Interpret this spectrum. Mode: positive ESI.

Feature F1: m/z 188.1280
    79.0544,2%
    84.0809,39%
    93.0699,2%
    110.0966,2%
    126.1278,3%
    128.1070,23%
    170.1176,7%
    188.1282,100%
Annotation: Likely formula C9H17NO3 ([M+H]+, ion C9H18NO3+). RT 1.1 min.
Structure candidates for C9H17NO3 [M+H]+, most likely first: 3-hydroxy-4-(1-methylpyrrolidin-2-yl)butanoic acid, CN1CCCC1CC(O)CC(=O)O (in silico): 0.16; something else: 0.84
Fragment ions: m/z 79.0544 C6H7+ loss of C3H11NO3; m/z 84.0809 C5H10N+ loss of C4H8O3; m/z 93.0699 C7H9+ loss of C2H9NO3; m/z 110.0966 C7H12N+ loss of C2H6O3; m/z 126.1278 C8H16N+ loss of CH2O3; m/z 128.1070 C7H14NO+ loss of C2H4O2; m/z 170.1176 C9H16NO2+ loss of H2O; m/z 188.1282 C9H18NO3+ (precursor)

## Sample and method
Organism or sample type: Solanum lycopersicum
Instrument: Q Exactive
Preparation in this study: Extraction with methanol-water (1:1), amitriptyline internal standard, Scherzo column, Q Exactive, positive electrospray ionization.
Material: Roots
Extract: methanol-water (1:1)
Method: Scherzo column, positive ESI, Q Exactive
Project: Tomato Endophyte Positive Mode
Keywords: Tomato, Endophyte
